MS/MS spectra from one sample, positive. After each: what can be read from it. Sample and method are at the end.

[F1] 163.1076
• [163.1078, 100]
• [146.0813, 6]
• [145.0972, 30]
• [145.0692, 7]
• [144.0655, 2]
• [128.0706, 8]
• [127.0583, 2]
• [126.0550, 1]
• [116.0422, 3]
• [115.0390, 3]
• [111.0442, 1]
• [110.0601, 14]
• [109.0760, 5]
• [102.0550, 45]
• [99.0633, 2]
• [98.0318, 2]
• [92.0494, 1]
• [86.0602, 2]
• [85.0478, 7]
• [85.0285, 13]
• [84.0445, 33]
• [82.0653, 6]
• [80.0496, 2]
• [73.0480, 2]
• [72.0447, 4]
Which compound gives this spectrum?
Composition C6H15N2O3+; not identified further. RT = 0.8 min.
Annotated peaks: m/z 163.1078 precursor | m/z 146.0813 C6H12NO3+ loss of NH3 | m/z 145.0972 C6H13N2O2+ loss of H2O | m/z 128.0706 C6H10NO2+ loss of H2O + NH3 | m/z 110.0601 C6H8NO+ loss of 2 H2O + NH3 | m/z 109.0760 C6H9N2+ loss of 3 H2O | m/z 102.0550 C4H8NO2+ loss of C2H7NO | m/z 86.0602 C4H8NO+ loss of C2H7NO2 | m/z 85.0285 C4H5O2+ loss of C2H10N2O | m/z 84.0445 C4H6NO+ loss of C2H9NO2 | m/z 82.0653 C5H8N+ loss of CH7NO3 | m/z 80.0496 C5H6N+ loss of CH9NO3 | m/z 72.0447 C3H6NO+ loss of C3H9NO2

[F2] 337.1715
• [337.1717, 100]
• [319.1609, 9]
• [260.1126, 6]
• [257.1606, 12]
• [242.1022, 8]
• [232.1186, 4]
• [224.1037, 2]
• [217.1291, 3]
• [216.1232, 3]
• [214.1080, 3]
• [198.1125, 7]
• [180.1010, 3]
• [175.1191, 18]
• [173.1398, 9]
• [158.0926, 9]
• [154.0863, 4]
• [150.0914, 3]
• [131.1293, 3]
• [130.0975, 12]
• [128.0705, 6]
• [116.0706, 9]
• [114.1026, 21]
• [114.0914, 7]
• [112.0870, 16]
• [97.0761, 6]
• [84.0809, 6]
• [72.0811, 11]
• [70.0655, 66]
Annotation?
Likely formula C12H24N4O7 ([M+H]+, ion C12H25N4O7+). RT = 0.9 min.
Possible structures for C12H24N4O7 [M+H]+ (probability): 22% N2-Fructopyranosylarginine, N=C(N)NCCCC(NCC1(O)OCC(O)C(O)C1O)C(=O)O | 9% NC(N)=NCCCC(NCC(=O)C(O)C(O)C(O)CO)C(=O)O | 5% NC(N)=NCCCC(NC1C(O)OC(CO)C(O)C1O)C(=O)O | 64% not listed
Annotated peaks: m/z 337.1717 precursor | m/z 319.1609 C12H23N4O6+ loss of H2O | m/z 260.1126 C11H18NO6+ loss of CH7N3O | m/z 257.1606 C11H21N4O3+ loss of CH4O4 | m/z 242.1022 C11H16NO5+ loss of CH9N3O2 | m/z 232.1186 C10H18NO5+ loss of C2H7N3O2 | m/z 217.1291 C8H17N4O3+ loss of C4H8O4 | m/z 216.1232 C10H18NO4+ loss of C2H7N3O3 | m/z 214.1080 C10H16NO4+ loss of C2H9N3O3 | m/z 198.1125 C10H16NO3+ loss of C2H9N3O4 | m/z 175.1191 C6H15N4O2+ loss of C6H10O5 | m/z 173.1398 C7H17N4O+ loss of C5H8O6 | m/z 158.0926 C6H12N3O2+ loss of C6H13NO5 | m/z 154.0863 C8H12NO2+ loss of C4H13N3O5 | m/z 150.0914 C9H12NO+ loss of C3H13N3O6 | m/z 131.1293 C5H15N4+ | m/z 130.0975 C5H12N3O+ | m/z 128.0705 C6H10NO2+ | m/z 116.0706 C5H10NO2+ | m/z 114.1026 C5H12N3+ | m/z 114.0914 C6H12NO+ | m/z 112.0870 C5H10N3+ | m/z 97.0761 C5H9N2+ | m/z 84.0809 C5H10N+ | m/z 72.0811 C4H10N+ | m/z 70.0655 C4H8N+

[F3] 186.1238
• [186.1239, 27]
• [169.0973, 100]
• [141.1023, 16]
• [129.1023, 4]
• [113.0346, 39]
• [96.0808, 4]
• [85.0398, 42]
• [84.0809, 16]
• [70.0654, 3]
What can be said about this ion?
Composition C8H16N3O2+; not identified further. RT = 1.0 min.
Possible structures for C8H15N3O2 [M+H]+ (probability): 34% NCCCCC1NC(=O)CNC1=O | 66% not listed
Annotated peaks: m/z 186.1239 precursor | m/z 169.0973 C8H13N2O2+ loss of NH3 | m/z 141.1023 C7H13N2O+ loss of CH3NO | m/z 129.1023 C6H13N2O+ loss of C2H3NO | m/z 113.0346 C4H5N2O2+ loss of C4H11N | m/z 85.0398 C3H5N2O+ loss of C5H11NO | m/z 84.0809 C5H10N+ loss of C3H6N2O2

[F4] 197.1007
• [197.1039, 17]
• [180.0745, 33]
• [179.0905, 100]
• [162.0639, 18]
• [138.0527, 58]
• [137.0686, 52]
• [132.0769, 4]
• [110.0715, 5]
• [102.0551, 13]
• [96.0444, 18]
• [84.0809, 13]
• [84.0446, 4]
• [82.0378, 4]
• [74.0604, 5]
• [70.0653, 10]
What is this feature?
C6H14N4O2, seen as [M+Na]+. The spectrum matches Arginine, N=C(N)NCCCC(N)C(=O)O (MSI level 2). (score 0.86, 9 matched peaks). RT = 0.9 min.
Annotated peaks: m/z 180.0745 C6H11N3NaO2+ loss of NH3 | m/z 179.0905 C6H12N4NaO+ loss of H2O | m/z 138.0527 C5H9NNaO2+ loss of CH5N3 | m/z 137.0686 C5H10N2NaO+ loss of CH4N2O | m/z 110.0715 C5H8N3+ loss of CH6NNaO2

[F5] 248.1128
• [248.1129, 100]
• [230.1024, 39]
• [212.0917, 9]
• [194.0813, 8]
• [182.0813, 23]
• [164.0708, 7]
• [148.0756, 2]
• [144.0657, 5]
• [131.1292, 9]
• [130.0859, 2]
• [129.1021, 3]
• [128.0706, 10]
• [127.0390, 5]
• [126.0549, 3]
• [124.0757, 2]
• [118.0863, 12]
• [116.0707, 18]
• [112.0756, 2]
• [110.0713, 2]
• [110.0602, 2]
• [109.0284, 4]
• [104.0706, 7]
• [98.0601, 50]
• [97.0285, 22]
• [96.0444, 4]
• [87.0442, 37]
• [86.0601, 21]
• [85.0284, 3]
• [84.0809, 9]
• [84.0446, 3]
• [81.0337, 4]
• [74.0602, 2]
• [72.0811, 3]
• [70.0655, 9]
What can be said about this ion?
Composition C10H18NO6+; not identified further. RT = 1.0 min.
Annotated peaks: m/z 248.1129 precursor | m/z 230.1024 C10H16NO5+ loss of H2O | m/z 212.0917 C10H14NO4+ loss of 2 H2O | m/z 194.0813 C10H12NO3+ loss of 3 H2O | m/z 182.0813 C9H12NO3+ loss of CH6O3 | m/z 164.0708 C9H10NO2+ loss of CH8O4 | m/z 144.0657 C6H10NO3+ loss of C4H8O3 | m/z 130.0859 C6H12NO2+ loss of C4H6O4 | m/z 128.0706 C6H10NO2+ loss of C4H8O4 | m/z 127.0390 C6H7O3+ loss of C4H11NO3 | m/z 126.0549 C6H8NO2+ loss of C4H10O4 | m/z 118.0863 C5H12NO2+ loss of C5H6O4 | m/z 116.0707 C5H10NO2+ loss of C5H8O4 | m/z 112.0756 C6H10NO+ loss of C4H8O5 | m/z 110.0602 C6H8NO+ loss of C4H10O5 | m/z 109.0284 C6H5O2+ loss of C4H13NO4 | m/z 104.0706 C4H10NO2+ loss of C6H8O4 | m/z 98.0601 C5H8NO+ loss of C5H10O5 | m/z 97.0285 C5H5O2+ loss of C5H13NO4 | m/z 96.0444 C5H6NO+ loss of C5H12O5 | m/z 87.0442 C4H7O2+ loss of C6H11NO4 | m/z 86.0601 C4H8NO+ loss of C6H10O5 | m/z 85.0284 C4H5O2+ loss of C6H13NO4 | m/z 84.0809 C5H10N+ loss of C5H8O6 | m/z 84.0446 C4H6NO+ loss of C6H12O5 | m/z 81.0337 C5H5O+ loss of C5H13NO5 | m/z 72.0811 C4H10N+ loss of C6H8O6 | m/z 70.0655 C4H8N+ loss of C6H10O6

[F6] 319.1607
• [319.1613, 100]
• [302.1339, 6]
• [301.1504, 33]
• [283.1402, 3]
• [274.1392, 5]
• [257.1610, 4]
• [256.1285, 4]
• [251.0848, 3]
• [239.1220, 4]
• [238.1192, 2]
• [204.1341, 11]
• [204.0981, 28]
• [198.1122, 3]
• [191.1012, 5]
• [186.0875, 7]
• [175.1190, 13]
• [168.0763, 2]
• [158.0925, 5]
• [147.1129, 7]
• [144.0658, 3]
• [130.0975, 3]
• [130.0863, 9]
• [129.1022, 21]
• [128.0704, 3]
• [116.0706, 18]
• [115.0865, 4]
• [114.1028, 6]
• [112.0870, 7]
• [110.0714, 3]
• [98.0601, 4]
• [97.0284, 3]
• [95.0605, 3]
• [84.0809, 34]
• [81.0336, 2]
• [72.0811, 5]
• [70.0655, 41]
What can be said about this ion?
Likely formula C12H22N4O6 ([M+H]+, ion C12H23N4O6+). RT = 1.0 min.
Possible structures for C12H22N4O6 [M+H]+ (probability): 32% Imidazolone A, NC(CCCN=C1NC(=O)C(CC(O)C(O)CO)N1)C(=O)O | 9% NC1=NC(CC(O)C(O)CO)C(=O)N1CCCC(N)C(=O)O | 7% N=C1NC(=O)C(CC(O)C(O)CO)N1CCCC(N)C(=O)O | 4% CC1(O)NC(=NCCCC(N)C(=O)O)NC(C)(C(=O)O)C1O | 48% not listed
Annotated peaks: m/z 319.1613 precursor | m/z 302.1339 C12H20N3O6+ loss of NH3 | m/z 301.1504 C12H21N4O5+ loss of H2O | m/z 283.1402 C12H19N4O4+ loss of 2 H2O | m/z 274.1392 C11H20N3O5+ loss of CH3NO | m/z 257.1610 C11H21N4O3+ loss of CH2O3 | m/z 256.1285 C11H18N3O4+ loss of CH5NO2 | m/z 238.1192 C11H16N3O3+ loss of CH7NO3 | m/z 204.1341 C8H18N3O3+ loss of C4H5NO3 | m/z 204.0981 C7H14N3O4+ loss of C5H9NO2 | m/z 198.1122 C10H16NO3+ loss of C2H7N3O3 | m/z 186.0875 C7H12N3O3+ loss of C5H11NO3 | m/z 175.1190 C6H15N4O2+ loss of C6H8O4 | m/z 168.0763 C7H10N3O2+ loss of C5H13NO4 | m/z 158.0925 C6H12N3O2+ loss of C6H11NO4 | m/z 147.1129 C6H15N2O2+ loss of C6H8N2O4 | m/z 144.0658 C6H10NO3+ loss of C6H13N3O3 | m/z 130.0975 C5H12N3O+ loss of C7H11NO5 | m/z 130.0863 C6H12NO2+ loss of C6H11N3O4 | m/z 129.1022 C6H13N2O+ loss of C6H10N2O5 | m/z 128.0704 C6H10NO2+ loss of C6H13N3O4 | m/z 116.0706 C5H10NO2+ | m/z 115.0865 C5H11N2O+ | m/z 114.1028 C5H12N3+ | m/z 112.0870 C5H10N3+ | m/z 110.0714 C5H8N3+ | m/z 98.0601 C5H8NO+ | m/z 97.0284 C5H5O2+ | m/z 95.0605 C5H7N2+ | m/z 84.0809 C5H10N+ | m/z 81.0336 C5H5O+ | m/z 72.0811 C4H10N+ | m/z 70.0655 C4H8N+

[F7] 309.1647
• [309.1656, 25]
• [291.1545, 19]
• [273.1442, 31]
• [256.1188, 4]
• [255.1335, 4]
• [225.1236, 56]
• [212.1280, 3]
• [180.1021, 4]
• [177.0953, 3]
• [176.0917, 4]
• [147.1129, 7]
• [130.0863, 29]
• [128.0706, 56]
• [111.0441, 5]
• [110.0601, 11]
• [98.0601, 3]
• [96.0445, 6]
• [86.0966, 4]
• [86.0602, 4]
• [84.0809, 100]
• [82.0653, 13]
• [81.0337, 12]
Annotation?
[M+H]+ of fructosyl-lysine (C12H24N2O7); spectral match. O=C(O)C(N)CCCCNCC(=O)C(O)C(O)C(O)CO. RT = 0.9 min.
Annotated peaks: m/z 309.1656 precursor | m/z 291.1545 C12H23N2O6+ loss of H2O | m/z 273.1442 C12H21N2O5+ loss of 2 H2O | m/z 256.1188 C12H18NO5+ loss of 2 H2O + NH3 | m/z 255.1335 C12H19N2O4+ loss of 3 H2O | m/z 225.1236 C11H17N2O3+ loss of CH8O4 | m/z 212.1280 C11H18NO3+ loss of CH7NO4 | m/z 180.1021 C10H14NO2+ loss of C2H11NO5 | m/z 147.1129 C6H15N2O2+ (piece *NCCCCC(N)C(=O)O) | m/z 130.0863 C6H12NO2+ (piece *CCCCC(N)C(=O)O) | m/z 128.0706 C6H10NO2+ loss of C6H15NO5 | m/z 111.0441 C6H7O2+ loss of C6H18N2O5 | m/z 110.0601 C6H8NO+ loss of C6H17NO6 | m/z 98.0601 C5H8NO+ | m/z 96.0445 C5H6NO+ | m/z 86.0966 C5H12N+ | m/z 84.0809 C5H10N+ | m/z 82.0653 C5H8N+ | m/z 81.0337 C5H5O+

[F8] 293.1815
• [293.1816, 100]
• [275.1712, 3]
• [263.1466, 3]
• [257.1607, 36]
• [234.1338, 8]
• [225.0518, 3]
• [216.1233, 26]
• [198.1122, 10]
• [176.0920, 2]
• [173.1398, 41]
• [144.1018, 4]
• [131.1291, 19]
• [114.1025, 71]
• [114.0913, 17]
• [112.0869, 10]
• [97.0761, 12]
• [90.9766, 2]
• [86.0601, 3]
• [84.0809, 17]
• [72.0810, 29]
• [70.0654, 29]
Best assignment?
Likely formula C11H24N4O5 ([M+H]+, ion C11H25N4O5+). RT = 0.9 min.
Possible structures for C11H24N4O5 [M+H]+ (probability): 10% NC(N)=NCCCCNCC(=O)C(O)C(O)C(O)CO (in silico) | 5% NC(N)=NCCCCNC(C=O)C(O)C(O)C(O)CO (in silico) | 3% NC(N)=NCCCCNCC1(O)OCC(O)C(O)C1O (in silico) | 82% not listed
Annotated peaks: m/z 293.1816 precursor | m/z 275.1712 C11H23N4O4+ loss of H2O | m/z 257.1607 C11H21N4O3+ loss of 2 H2O | m/z 234.1338 C10H20NO5+ loss of CH5N3 | m/z 216.1233 C10H18NO4+ loss of CH7N3O | m/z 198.1122 C10H16NO3+ loss of CH9N3O2 | m/z 173.1398 C7H17N4O+ loss of C4H8O4 | m/z 144.1018 C7H14NO2+ loss of C4H11N3O3 | m/z 131.1291 C5H15N4+ loss of C6H10O5 | m/z 114.1025 C5H12N3+ loss of C6H13NO5 | m/z 114.0913 C6H12NO+ loss of C5H13N3O4 | m/z 112.0869 C5H10N3+ loss of C6H15NO5 | m/z 97.0761 C5H9N2+ loss of C6H16N2O5 | m/z 86.0601 C4H8NO+ | m/z 84.0809 C5H10N+ | m/z 72.0810 C4H10N+ | m/z 70.0654 C4H8N+

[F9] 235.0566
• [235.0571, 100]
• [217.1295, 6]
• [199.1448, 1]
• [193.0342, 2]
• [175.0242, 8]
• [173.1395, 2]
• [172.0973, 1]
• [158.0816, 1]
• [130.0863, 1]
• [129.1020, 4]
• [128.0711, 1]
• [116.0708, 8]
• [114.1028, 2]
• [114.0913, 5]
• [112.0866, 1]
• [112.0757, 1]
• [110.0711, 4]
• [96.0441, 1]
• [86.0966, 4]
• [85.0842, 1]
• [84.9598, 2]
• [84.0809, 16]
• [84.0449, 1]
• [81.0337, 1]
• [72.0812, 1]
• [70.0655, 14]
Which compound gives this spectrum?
Composition C6H13KN4NaO2+; not identified further. Another ion of the same compound would help confirm this. RT = 0.9 min.
Annotated peaks: m/z 235.0571 precursor | m/z 193.0342 C5H11KN2NaO2+ loss of CH2N2 | m/z 175.0242 C5H9KN2NaO+ loss of CH4N2O | m/z 129.1020 C6H13N2O+ loss of KN2NaO | m/z 116.0708 C5H10NO2+ loss of CH3KN3Na | m/z 114.1028 C5H12N3+ loss of CHKNNaO2 | m/z 112.0866 C5H10N3+ loss of CH3KNNaO2 | m/z 110.0711 C5H8N3+ loss of CH5KNNaO2 | m/z 96.0441 C5H6NO+ loss of CH7KN3NaO | m/z 86.0966 C5H12N+ loss of CHKN3NaO2 | m/z 84.0809 C5H10N+ loss of CH3KN3NaO2 | m/z 84.0449 C4H6NO+ loss of C2H7KN3NaO | m/z 72.0812 C4H10N+ loss of C2H3KN3NaO2 | m/z 70.0655 C4H8N+ loss of C2H5KN3NaO2

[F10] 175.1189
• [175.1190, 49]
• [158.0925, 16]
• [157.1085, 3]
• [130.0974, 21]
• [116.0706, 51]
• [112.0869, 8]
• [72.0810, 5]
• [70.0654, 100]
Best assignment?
Composition C6H15N4O2+; not identified further. RT = 0.9 min.
Annotated peaks: m/z 175.1190 precursor | m/z 158.0925 C6H12N3O2+ loss of NH3 | m/z 130.0974 C5H12N3O+ loss of CH3NO | m/z 116.0706 C5H10NO2+ loss of CH5N3 | m/z 112.0869 C5H10N3+ loss of CH5NO2 | m/z 72.0810 C4H10N+ loss of C2H5N3O2 | m/z 70.0654 C4H8N+ loss of C2H7N3O2

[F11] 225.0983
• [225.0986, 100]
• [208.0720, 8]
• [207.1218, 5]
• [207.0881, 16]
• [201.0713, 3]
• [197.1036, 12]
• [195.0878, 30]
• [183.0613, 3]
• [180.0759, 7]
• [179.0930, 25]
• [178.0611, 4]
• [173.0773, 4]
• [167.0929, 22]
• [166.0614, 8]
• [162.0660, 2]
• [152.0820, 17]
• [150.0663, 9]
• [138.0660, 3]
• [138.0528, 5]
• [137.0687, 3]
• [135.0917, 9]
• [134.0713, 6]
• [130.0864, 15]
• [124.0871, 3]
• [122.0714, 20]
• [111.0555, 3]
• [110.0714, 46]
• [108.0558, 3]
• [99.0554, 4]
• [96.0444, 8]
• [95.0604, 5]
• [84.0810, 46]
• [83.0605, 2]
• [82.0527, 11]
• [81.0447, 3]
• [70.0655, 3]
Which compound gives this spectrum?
Composition C9H13N4O3+; not identified further. RT = 1.0 min.
Annotated peaks: m/z 225.0986 precursor | m/z 208.0720 C9H10N3O3+ loss of NH3 | m/z 207.0881 C9H11N4O2+ loss of H2O | m/z 197.1036 C8H13N4O2+ loss of CO | m/z 195.0878 C8H11N4O2+ loss of CH2O | m/z 180.0759 C8H10N3O2+ loss of CH3NO | m/z 179.0930 C8H11N4O+ loss of CH2O2 | m/z 178.0611 C8H8N3O2+ loss of CH5NO | m/z 167.0929 C7H11N4O+ loss of C2H2O2 | m/z 166.0614 C7H8N3O2+ loss of C2H5NO | m/z 162.0660 C8H8N3O+ loss of CH5NO2 | m/z 152.0820 C7H10N3O+ loss of C2H3NO2 | m/z 150.0663 C7H8N3O+ loss of C2H5NO2 | m/z 138.0660 C6H8N3O+ loss of C3H5NO2 | m/z 138.0528 C5H6N4O+• | m/z 135.0917 C8H11N2+ loss of CH2N2O3 | m/z 134.0713 C7H8N3+ loss of C2H5NO3 | m/z 130.0864 C6H12NO2+ loss of C3HN3O | m/z 124.0871 C6H10N3+ loss of C3H3NO3 | m/z 122.0714 C6H8N3+ loss of C3H5NO3 | m/z 111.0555 C5H7N2O+ loss of C4H6N2O2 | m/z 110.0714 C5H8N3+ loss of C4H5NO3 | m/z 108.0558 C5H6N3+ loss of C4H7NO3 | m/z 99.0554 C4H7N2O+ loss of C5H6N2O2 | m/z 96.0444 C5H6NO+ loss of C4H7N3O2 | m/z 95.0604 C5H7N2+ loss of C4H6N2O3 | m/z 84.0810 C5H10N+ loss of C4H3N3O3 | m/z 83.0605 C4H7N2+ loss of C5H6N2O3 | m/z 81.0447 C4H5N2+ loss of C5H8N2O3 | m/z 70.0655 C4H8N+ loss of C5H5N3O3

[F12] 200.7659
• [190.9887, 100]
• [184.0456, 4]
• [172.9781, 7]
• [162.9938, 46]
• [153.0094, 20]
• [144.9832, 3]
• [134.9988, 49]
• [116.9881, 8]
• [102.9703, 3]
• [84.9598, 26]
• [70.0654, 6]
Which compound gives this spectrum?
Unassigned. RT = 0.9 min

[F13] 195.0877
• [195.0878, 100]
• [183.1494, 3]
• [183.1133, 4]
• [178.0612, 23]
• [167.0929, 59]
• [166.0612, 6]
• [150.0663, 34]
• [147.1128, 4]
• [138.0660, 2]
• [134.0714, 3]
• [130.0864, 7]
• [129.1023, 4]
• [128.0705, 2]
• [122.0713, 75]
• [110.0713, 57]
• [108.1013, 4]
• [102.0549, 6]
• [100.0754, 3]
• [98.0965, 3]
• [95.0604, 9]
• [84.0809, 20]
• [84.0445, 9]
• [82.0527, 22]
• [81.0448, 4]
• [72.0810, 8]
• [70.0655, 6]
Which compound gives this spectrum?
Composition C8H11N4O2+; not identified further. Possibly formed in the source. Co-elutes with F11, which gives this ion as a fragment: possibly formed in the source. RT = 1.0 min.
Annotated peaks: m/z 195.0878 precursor | m/z 178.0612 C8H8N3O2+ loss of NH3 | m/z 167.0929 C7H11N4O+ loss of CO | m/z 166.0612 C7H8N3O2+ loss of CH3N | m/z 150.0663 C7H8N3O+ loss of CH3NO | m/z 134.0714 C7H8N3+ loss of CH3NO2 | m/z 122.0713 C6H8N3+ loss of C2H3NO2 | m/z 110.0713 C5H8N3+ loss of C3H3NO2 | m/z 102.0549 C4H8NO2+ loss of C4H3N3 | m/z 100.0754 C5H10NO+ loss of C3HN3O | m/z 95.0604 C5H7N2+ loss of C3H4N2O2 | m/z 84.0809 C5H10N+ loss of C3HN3O2 | m/z 84.0445 C4H6NO+ loss of C4H5N3O | m/z 81.0448 C4H5N2+ loss of C4H6N2O2 | m/z 70.0655 C4H8N+ loss of C4H3N3O2

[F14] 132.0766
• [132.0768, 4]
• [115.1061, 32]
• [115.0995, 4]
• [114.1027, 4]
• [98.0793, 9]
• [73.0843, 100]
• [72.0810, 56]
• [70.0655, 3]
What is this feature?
No confident match or formula. RT = 0.9 min

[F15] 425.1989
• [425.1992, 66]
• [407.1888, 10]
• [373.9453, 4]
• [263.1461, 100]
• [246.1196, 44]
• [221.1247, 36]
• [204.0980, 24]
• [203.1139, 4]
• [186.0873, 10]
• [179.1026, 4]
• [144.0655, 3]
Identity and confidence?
Likely formula C14H28N6O9 ([M+H]+, ion C14H29N6O9+). RT = 0.8 min.
Annotated peaks: m/z 425.1992 precursor | m/z 407.1888 C14H27N6O8+ loss of H2O | m/z 263.1461 C8H19N6O4+ loss of C6H10O5 | m/z 246.1196 C8H16N5O4+ loss of C6H13NO5 | m/z 221.1247 C7H17N4O4+ | m/z 204.0980 C7H14N3O4+ | m/z 203.1139 C7H15N4O3+ | m/z 186.0873 C7H12N3O3+

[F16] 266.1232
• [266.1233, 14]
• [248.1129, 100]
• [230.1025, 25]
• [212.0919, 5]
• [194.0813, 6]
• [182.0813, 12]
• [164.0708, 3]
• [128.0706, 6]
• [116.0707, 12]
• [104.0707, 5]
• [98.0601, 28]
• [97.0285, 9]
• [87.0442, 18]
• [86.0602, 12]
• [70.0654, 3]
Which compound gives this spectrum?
Level 3: related to the [M+H]+ ion of a known compound, O=CC(NCC(O)CO)C(O)C(O)C(O)CO, with +C (+12.0000 Da). Ion C10H20NO7+, neutral C10H19NO7. The link is tentative. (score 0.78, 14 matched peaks). RT = 1.0 min.
Annotated peaks: m/z 266.1233 precursor | m/z 248.1129 C10H18NO6+ loss of H2O | m/z 230.1025 C10H16NO5+ loss of 2 H2O | m/z 212.0919 C10H14NO4+ loss of 3 H2O | m/z 194.0813 C10H12NO3+ loss of H8O4 | m/z 182.0813 C9H12NO3+ loss of CH8O4 | m/z 164.0708 C9H10NO2+ loss of CH10O5 | m/z 128.0706 C6H10NO2+ loss of C4H10O5 | m/z 116.0707 C5H10NO2+ loss of C5H10O5 | m/z 104.0707 C4H10NO2+ loss of C6H10O5 | m/z 98.0601 C5H8NO+ loss of C5H12O6 | m/z 97.0285 C5H5O2+ loss of C5H15NO5 | m/z 86.0602 C4H8NO+ loss of C6H12O6

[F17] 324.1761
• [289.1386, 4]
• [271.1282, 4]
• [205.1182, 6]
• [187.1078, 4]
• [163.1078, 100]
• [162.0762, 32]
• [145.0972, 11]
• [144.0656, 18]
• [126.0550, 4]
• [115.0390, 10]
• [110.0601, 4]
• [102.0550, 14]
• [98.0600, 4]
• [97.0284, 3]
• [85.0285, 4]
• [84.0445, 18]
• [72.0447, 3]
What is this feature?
Composition C12H26N3O7+; not identified further. RT = 0.8 min.
Annotated peaks: m/z 205.1182 C8H17N2O4+ loss of C4H9NO3 | m/z 163.1078 C6H15N2O3+ loss of C6H11NO4 | m/z 162.0762 C6H12NO4+ loss of C6H14N2O3 | m/z 145.0972 C6H13N2O2+ loss of C6H13NO5 | m/z 144.0656 C6H10NO3+ loss of C6H16N2O4 | m/z 126.0550 C6H8NO2+ loss of C6H18N2O5 | m/z 115.0390 C5H7O3+ | m/z 110.0601 C6H8NO+ | m/z 102.0550 C4H8NO2+ | m/z 85.0285 C4H5O2+ | m/z 84.0445 C4H6NO+

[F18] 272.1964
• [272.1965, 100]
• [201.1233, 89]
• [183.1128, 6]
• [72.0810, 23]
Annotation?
C13H26N3O3+ fits the precursor and fragments; [M+H]+ of C13H25N3O3. Structure not assigned. RT = 0.9 min.
Annotated peaks: m/z 272.1965 precursor | m/z 201.1233 C9H17N2O3+ loss of C4H9N | m/z 183.1128 C9H15N2O2+ loss of C4H11NO | m/z 72.0810 C4H10N+

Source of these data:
Source: Ampelomyces
Acquired on: Q Exactive
Run details: method: Scherzo column, positive ESI, Q Exactive; extract: methanol-water (1:1); material: fungal Filtrate
Data set: Tomato Endophyte Positive Mode
